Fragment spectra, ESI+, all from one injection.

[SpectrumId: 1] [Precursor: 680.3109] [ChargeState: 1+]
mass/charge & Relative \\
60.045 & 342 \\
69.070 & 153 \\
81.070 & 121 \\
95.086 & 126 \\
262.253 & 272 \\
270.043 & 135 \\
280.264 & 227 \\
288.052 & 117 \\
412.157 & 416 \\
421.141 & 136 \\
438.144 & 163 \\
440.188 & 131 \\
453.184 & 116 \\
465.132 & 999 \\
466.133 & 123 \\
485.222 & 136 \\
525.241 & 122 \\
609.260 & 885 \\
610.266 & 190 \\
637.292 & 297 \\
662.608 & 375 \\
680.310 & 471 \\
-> Formula only (level 4): ion C36H39FN9O4+; adduct uncertain. RT = 10.9 min.
Fragment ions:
680.310 = C36H39FN9O4+ (precursor)
465.132 = C25H17N6O4+
95.086 = C7H11+
81.070 = C6H9+
69.070 = C5H9+
60.045 = C2H6NO+

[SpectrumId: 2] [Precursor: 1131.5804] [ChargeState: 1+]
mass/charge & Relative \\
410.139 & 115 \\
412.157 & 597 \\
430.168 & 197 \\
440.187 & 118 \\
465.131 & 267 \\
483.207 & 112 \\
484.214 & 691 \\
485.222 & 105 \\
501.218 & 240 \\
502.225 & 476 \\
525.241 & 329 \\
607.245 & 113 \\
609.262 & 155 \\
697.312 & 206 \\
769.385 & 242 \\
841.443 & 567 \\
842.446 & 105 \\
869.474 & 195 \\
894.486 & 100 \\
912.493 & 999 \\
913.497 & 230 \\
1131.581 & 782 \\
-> Unassigned. RT = 10.8 min

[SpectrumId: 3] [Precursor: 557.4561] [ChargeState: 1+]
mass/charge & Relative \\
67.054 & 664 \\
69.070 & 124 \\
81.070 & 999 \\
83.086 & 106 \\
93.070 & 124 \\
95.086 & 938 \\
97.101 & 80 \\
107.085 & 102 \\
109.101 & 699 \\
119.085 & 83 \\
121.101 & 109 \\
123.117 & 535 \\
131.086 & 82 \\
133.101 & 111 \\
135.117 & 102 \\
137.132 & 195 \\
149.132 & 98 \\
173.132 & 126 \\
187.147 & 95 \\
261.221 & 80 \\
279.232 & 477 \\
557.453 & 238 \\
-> Ion formula C36H61O4+; adduct and structure open. Class: Fatty Acyls. RT = 10.9 min.
Fragment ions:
557.453 = C36H61O4+ (precursor)
279.232 = C18H31O2+
261.221 = C18H29O+
187.147 = C14H19+
173.132 = C13H17+
149.132 = C11H17+
137.132 = C10H17+
135.117 = C10H15+
133.101 = C10H13+
131.086 = C10H11+
123.117 = C9H15+
121.101 = C9H13+
119.085 = C9H11+
109.101 = C8H13+
107.085 = C8H11+
97.101 = C7H13+
95.086 = C7H11+
93.070 = C7H9+
83.086 = C6H11+
81.070 = C6H9+
69.070 = C5H9+
67.054 = C5H7+

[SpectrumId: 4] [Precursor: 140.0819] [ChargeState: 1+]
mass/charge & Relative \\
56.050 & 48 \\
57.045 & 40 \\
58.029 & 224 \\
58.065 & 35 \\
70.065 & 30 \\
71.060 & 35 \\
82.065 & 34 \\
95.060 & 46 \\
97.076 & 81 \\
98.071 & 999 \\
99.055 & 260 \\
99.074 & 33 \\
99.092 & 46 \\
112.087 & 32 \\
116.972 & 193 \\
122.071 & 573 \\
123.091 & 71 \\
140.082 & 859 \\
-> Ion formula C6H10N3O+; adduct and structure open. RT = 10.9 min.
Fragment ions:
140.082 = C6H10N3O+ (precursor)
122.071 = C6H8N3+
99.055 = C4H7N2O+
98.071 = C4H8N3+
97.076 = C5H9N2+
95.060 = C5H7N2+
58.029 = C2H4NO+
57.045 = C2H5N2+
56.050 = C3H6N+

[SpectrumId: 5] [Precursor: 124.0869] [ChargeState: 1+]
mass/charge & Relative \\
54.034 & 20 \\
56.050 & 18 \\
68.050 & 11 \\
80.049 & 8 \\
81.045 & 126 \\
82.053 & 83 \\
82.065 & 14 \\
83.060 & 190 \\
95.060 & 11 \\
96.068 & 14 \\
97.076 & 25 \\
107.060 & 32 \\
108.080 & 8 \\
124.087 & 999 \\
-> Ion formula C6H10N3+; adduct and structure open. RT = 10.9 min.
Fragment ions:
124.087 = C6H10N3+ (precursor)
107.060 = C6H7N2+
97.076 = C5H9N2+
95.060 = C5H7N2+
83.060 = C4H7N2+
82.065 = C5H8N+
81.045 = C4H5N2+
80.049 = C5H6N+
68.050 = C4H6N+
56.050 = C3H6N+
54.034 = C3H4N+

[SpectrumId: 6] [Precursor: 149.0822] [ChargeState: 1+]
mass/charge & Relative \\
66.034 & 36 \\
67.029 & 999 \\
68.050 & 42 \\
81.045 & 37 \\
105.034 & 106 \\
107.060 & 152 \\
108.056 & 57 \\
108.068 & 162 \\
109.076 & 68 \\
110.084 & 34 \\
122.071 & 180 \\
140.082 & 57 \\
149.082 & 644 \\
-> Ion formula C7H9N4+; adduct and structure open. RT = 10.8 min.
Fragment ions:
149.082 = C7H9N4+ (precursor)
122.071 = C6H8N3+
109.076 = C6H9N2+
108.068 = C6H8N2+•
108.056 = C5H6N3+
107.060 = C6H7N2+
68.050 = C4H6N+
67.029 = C3H3N2+

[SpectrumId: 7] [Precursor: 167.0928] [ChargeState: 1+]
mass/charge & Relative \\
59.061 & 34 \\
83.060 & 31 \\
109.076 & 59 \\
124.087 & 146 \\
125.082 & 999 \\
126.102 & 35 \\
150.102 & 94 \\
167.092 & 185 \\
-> Likely formula C7H10N4O ([M+H]+, ion C7H11N4O+). RT = 10.8 min.
Fragment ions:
167.092 = C7H11N4O+ (precursor)
125.082 = C5H9N4+
124.087 = C6H10N3+
109.076 = C6H9N2+
Chance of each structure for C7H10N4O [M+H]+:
6% CC(=O)Nc1nc(C)nc(C)n1 (in silico)
5% CC(=O)Nc1nnc(C)c(C)n1 (in silico)
4% N-[6-(methylamino)pyrimidin-4-yl]acetamide, CNc1cc(NC(C)=O)ncn1
85% other

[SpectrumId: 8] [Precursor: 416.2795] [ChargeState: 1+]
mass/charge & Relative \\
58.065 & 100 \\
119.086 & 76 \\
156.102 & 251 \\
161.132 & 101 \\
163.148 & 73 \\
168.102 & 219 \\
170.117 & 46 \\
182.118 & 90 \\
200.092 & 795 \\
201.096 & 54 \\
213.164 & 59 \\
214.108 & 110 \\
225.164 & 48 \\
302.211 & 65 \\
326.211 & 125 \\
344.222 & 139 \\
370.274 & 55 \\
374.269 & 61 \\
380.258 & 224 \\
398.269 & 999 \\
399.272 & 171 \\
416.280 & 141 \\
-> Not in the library, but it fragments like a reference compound (CCC(C)c1c(O)c(C(=O)C2C3C(C)CC(C)CC3C=CC2C2(C)OC2C)c(O)n1C) offset by -14.0157 = -CH2. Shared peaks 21, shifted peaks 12. Ion C25H38NO4+, neutral C25H37NO4. Likely change: one CH2 fewer (demethylated form or lower homolog). Treat the relationship as a lead only. RT = 10.8 min.
Fragment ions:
416.280 = C25H38NO4+ (precursor)
398.269 = C25H36NO3+
380.258 = C25H34NO2+
374.269 = C23H36NO3+
370.274 = C24H36NO2+
344.222 = C21H30NO3+
326.211 = C21H28NO2+
302.211 = C19H28NO2+
225.164 = C17H21+
214.108 = C10H16NO4+
213.164 = C16H21+
200.092 = C9H14NO4+
182.118 = C10H16NO2+
170.117 = C9H16NO2+
168.102 = C9H14NO2+
163.148 = C12H19+
161.132 = C12H17+
156.102 = C8H14NO2+
119.086 = C9H11+

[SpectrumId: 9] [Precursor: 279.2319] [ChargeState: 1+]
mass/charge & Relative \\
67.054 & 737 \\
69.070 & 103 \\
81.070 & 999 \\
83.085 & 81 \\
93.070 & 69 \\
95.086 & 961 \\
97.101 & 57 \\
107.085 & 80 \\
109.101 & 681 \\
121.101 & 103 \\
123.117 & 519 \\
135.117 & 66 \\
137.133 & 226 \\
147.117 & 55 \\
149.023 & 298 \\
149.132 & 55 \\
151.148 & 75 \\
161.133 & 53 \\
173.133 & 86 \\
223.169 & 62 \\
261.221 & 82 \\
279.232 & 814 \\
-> Ion formula C18H31O2+; adduct and structure open. Class: Fatty Acyls. RT = 10.8 min.
Fragment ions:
279.232 = C18H31O2+ (precursor)
261.221 = C18H29O+
223.169 = C14H23O2+
161.133 = C12H17+
151.148 = C11H19+
149.132 = C11H17+
147.117 = C11H15+
137.133 = C10H17+
135.117 = C10H15+
123.117 = C9H15+
121.101 = C9H13+
109.101 = C8H13+
107.085 = C8H11+
97.101 = C7H13+
95.086 = C7H11+
93.070 = C7H9+
83.085 = C6H11+
81.070 = C6H9+
69.070 = C5H9+
67.054 = C5H7+

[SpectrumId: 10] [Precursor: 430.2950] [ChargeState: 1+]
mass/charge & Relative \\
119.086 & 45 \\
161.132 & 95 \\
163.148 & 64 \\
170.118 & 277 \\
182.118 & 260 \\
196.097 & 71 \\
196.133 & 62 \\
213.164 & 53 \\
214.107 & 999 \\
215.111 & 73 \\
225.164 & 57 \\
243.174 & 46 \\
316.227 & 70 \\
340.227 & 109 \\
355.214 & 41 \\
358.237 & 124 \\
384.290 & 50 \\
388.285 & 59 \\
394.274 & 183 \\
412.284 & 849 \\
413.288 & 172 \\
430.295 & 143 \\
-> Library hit: CCC(C)c1c(O)c(C(=O)C2C3C(C)CC(C)CC3C=CC2C2(C)OC2C)c(O)n1C; C26H39NO4; [M+H]+. RT = 10.9 min.
Fragment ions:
430.295 = C26H40NO4+ (precursor)
412.284 = C26H38NO3+
394.274 = C26H36NO2+
388.285 = C24H38NO3+
384.290 = C25H38NO2+
358.237 = C22H32NO3+ (*C1C=CC2CC(C)CC(C)C2C1C(=O)c1c(O)c(C(C)CC)n(C)c1O)
340.227 = C22H30NO2+
316.227 = C20H30NO2+
243.174 = C17H23O+
225.164 = C17H21+
214.107 = C10H16NO4+
213.164 = C16H21+
196.133 = C11H18NO2+
196.097 = C10H14NO3+ (*C(=O)c1c(O)c(C(C)CC)n(C)c1O)
182.118 = C10H16NO2+
170.118 = C9H16NO2+ (*c1c(O)c(C(C)CC)n(C)c1O)
163.148 = C12H19+
161.132 = C12H17+
119.086 = C9H11+

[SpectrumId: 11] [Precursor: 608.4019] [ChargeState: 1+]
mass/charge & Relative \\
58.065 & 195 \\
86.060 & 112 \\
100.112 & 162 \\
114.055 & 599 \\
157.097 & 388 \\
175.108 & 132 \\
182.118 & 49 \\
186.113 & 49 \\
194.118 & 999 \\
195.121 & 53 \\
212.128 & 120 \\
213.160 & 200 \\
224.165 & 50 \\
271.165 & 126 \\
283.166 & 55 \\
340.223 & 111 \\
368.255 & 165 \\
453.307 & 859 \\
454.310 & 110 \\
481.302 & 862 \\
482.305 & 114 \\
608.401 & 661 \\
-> Likely formula C31H53N5O7 ([M+H]+, ion C31H54N5O7+). RT = 10.9 min.
Fragment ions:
608.401 = C31H54N5O7+ (precursor)
481.302 = C24H41N4O6+
453.307 = C23H41N4O5+
368.255 = C19H34N3O4+
340.223 = C17H30N3O4+
283.166 = C14H23N2O4+
271.165 = C13H23N2O4+
224.165 = C13H22NO2+
213.160 = C11H21N2O2+
212.128 = C11H18NO3+
194.118 = C11H16NO2+
186.113 = C9H16NO3+
182.118 = C10H16NO2+
175.108 = C7H15N2O3+
157.097 = C7H13N2O2+
114.055 = C5H8NO2+
100.112 = C6H14N+
86.060 = C4H8NO+
58.065 = C3H8N+
Chance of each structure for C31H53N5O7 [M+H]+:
7% CCC(C)C1NC(=O)C2CCCN2C(=O)C(C(C)CC)OC(=O)CCNC(=O)C(C)N(C)C(=O)C(C(C)CC)N(C)C1=O
6% CCC(C)C1N=C(O)C2CCCN2C(=O)C(CC(C)C)OC(=O)CCN=C(O)C(C)N(C)C(=O)C(C(C)CC)N(C)C1=O
87% other

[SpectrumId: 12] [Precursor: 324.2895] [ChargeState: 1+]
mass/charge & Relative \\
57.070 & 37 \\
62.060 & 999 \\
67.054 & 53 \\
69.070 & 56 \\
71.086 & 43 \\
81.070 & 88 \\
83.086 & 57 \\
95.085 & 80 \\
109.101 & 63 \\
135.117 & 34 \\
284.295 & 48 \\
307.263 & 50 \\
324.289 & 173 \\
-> Ion formula C20H38NO2+; adduct and structure open. RT = 10.9 min.
Fragment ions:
324.289 = C20H38NO2+ (precursor)
307.263 = C20H35O2+
109.101 = C8H13+
95.085 = C7H11+
83.086 = C6H11+
81.070 = C6H9+
71.086 = C5H11+
69.070 = C5H9+
67.054 = C5H7+
62.060 = C2H8NO+

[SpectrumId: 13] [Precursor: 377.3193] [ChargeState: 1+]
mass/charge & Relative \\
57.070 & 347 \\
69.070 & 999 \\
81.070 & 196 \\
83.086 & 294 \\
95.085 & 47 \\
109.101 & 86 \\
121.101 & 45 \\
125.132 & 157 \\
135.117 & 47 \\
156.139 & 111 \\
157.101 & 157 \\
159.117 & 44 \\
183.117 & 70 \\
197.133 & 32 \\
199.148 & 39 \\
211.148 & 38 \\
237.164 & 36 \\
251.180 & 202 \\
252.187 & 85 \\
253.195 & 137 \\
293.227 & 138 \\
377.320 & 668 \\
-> Ion formula C28H41+; adduct and structure open. RT = 10.9 min.
Fragment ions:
377.320 = C28H41+ (precursor)
293.227 = C22H29+
253.195 = C19H25+
251.180 = C19H23+
183.117 = C14H15+
159.117 = C12H15+
157.101 = C12H13+
135.117 = C10H15+
125.132 = C9H17+
121.101 = C9H13+
109.101 = C8H13+
95.085 = C7H11+
83.086 = C6H11+
81.070 = C6H9+
69.070 = C5H9+
57.070 = C4H9+

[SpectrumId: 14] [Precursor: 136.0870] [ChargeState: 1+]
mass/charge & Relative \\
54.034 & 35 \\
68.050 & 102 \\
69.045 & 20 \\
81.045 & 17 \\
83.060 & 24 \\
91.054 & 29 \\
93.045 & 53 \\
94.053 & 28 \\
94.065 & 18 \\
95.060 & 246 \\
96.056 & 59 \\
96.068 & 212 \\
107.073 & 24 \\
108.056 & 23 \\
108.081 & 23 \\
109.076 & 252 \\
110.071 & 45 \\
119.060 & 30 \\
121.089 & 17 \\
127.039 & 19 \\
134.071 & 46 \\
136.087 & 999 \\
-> Ion formula C7H10N3+; adduct and structure open. RT = 10.8 min.
Fragment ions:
136.087 = C7H10N3+ (precursor)
119.060 = C7H7N2+
110.071 = C5H8N3+
109.076 = C6H9N2+
108.056 = C5H6N3+
96.056 = C4H6N3+
95.060 = C5H7N2+
94.065 = C6H8N+
94.053 = C5H6N2+•
93.045 = C5H5N2+
83.060 = C4H7N2+
81.045 = C4H5N2+
69.045 = C3H5N2+
68.050 = C4H6N+
54.034 = C3H4N+

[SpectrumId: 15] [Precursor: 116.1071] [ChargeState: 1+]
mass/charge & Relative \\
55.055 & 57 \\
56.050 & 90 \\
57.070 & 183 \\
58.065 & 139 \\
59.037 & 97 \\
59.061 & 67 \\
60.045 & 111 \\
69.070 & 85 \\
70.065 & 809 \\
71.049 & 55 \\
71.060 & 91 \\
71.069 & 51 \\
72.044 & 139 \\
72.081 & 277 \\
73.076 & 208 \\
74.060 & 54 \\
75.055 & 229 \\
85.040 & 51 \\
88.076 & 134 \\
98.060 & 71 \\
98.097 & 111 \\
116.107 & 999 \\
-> Ion formula C6H14NO+; adduct and structure open. RT = 10.9 min.
Fragment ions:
116.107 = C6H14NO+ (precursor)
98.097 = C6H12N+
88.076 = C4H10NO+
74.060 = C3H8NO+
72.081 = C4H10N+
72.044 = C3H6NO+
71.049 = C4H7O+
70.065 = C4H8N+
69.070 = C5H9+
60.045 = C2H6NO+
58.065 = C3H8N+
57.070 = C4H9+
56.050 = C3H6N+
55.055 = C4H7+

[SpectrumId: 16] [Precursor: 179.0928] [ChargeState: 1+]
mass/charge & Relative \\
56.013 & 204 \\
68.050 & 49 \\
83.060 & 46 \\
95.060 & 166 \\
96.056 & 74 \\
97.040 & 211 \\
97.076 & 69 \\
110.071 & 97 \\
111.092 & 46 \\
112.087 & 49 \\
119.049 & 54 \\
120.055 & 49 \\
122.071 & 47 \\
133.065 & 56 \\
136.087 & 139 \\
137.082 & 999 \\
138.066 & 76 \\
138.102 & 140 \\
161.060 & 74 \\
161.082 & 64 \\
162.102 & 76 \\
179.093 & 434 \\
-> Ion formula C8H11N4O+; adduct and structure open. RT = 10.8 min.
Fragment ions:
179.093 = C8H11N4O+ (precursor)
161.082 = C8H9N4+
138.066 = C6H8N3O+
137.082 = C6H9N4+
136.087 = C7H10N3+
122.071 = C6H8N3+
120.055 = C6H6N3+
112.087 = C5H10N3+
111.092 = C6H11N2+
110.071 = C5H8N3+
97.076 = C5H9N2+
97.040 = C4H5N2O+
96.056 = C4H6N3+
95.060 = C5H7N2+
83.060 = C4H7N2+
68.050 = C4H6N+
56.013 = C2H2NO+

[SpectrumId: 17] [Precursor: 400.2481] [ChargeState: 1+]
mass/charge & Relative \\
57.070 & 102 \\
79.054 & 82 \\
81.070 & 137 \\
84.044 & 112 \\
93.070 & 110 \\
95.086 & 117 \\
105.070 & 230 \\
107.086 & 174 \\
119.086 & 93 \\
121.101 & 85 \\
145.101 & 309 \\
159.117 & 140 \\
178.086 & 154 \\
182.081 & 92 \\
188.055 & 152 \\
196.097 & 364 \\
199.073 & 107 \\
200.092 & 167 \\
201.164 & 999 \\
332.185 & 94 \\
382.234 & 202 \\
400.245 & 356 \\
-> Tentative: Altersetin (C24H33NO4, [M+H]+), CC=CC=CC1C=CC2CC(C)CCC2C1(C)C(O)=C1C(=O)C(C(C)O)N=C1O, or a close isomer. Alternative with the same formula: CC=CC=CC1C=CC2CC(C)CCC2C1(C)C(=O)c1c(O)[nH]c(C(C)O)c1O. RT = 10.8 min.
Fragment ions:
400.245 = C24H34NO4+ (precursor)
332.185 = C19H26NO4+
201.164 = C15H21+
196.097 = C10H14NO3+
182.081 = C9H12NO3+
178.086 = C10H12NO2+
159.117 = C12H15+
145.101 = C11H13+
121.101 = C9H13+
119.086 = C9H11+
107.086 = C8H11+
105.070 = C8H9+
95.086 = C7H11+
93.070 = C7H9+
84.044 = C4H6NO+
81.070 = C6H9+
79.054 = C6H7+

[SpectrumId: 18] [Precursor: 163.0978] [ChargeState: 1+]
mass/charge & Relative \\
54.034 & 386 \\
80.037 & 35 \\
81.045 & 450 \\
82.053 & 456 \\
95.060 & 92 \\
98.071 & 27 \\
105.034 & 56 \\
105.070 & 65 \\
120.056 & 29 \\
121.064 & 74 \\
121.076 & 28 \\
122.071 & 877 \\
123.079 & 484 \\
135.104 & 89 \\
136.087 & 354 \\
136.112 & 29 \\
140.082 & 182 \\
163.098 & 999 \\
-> Ion formula C8H11N4+; adduct and structure open. RT = 10.9 min.
Fragment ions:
163.098 = C8H11N4+ (precursor)
136.087 = C7H10N3+
123.079 = C6H9N3+•
122.071 = C6H8N3+
95.060 = C5H7N2+
81.045 = C4H5N2+
54.034 = C3H4N+

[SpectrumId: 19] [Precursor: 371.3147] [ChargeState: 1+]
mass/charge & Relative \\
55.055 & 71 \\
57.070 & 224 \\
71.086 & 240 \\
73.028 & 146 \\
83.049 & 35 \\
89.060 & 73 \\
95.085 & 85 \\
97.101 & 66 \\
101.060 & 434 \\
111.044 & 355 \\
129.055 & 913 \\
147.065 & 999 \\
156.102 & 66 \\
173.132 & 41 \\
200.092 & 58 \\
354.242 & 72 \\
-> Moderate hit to Di(2-ethylhexyl) adipate, CCCCC(CC)COC(=O)CCCCC(=O)OCC(CC)CCCC; C22H42O4 as [M+H]+. The formula is firmer than the structure. RT = 10.8 min.
Fragment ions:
147.065 = C6H11O4+
129.055 = C6H9O3+
111.044 = C6H7O2+
101.060 = C5H9O2+
71.086 = C5H11+
57.070 = C4H9+
55.055 = C4H7+

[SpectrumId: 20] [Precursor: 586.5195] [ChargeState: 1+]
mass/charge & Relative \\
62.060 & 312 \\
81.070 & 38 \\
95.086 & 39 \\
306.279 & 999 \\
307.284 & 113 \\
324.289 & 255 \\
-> Ion formula C38H68NO3+; adduct and structure open. RT = 11.0 min.
Fragment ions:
324.289 = C20H38NO2+
306.279 = C20H36NO+
62.060 = C2H8NO+

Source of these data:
MS platform: Q Exactive
Run type: pooled QC
Method: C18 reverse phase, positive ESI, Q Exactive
Title: Chemical and Genetic Fungal Diversity
Keywords: LCMS, ALTERNARIA
Accession: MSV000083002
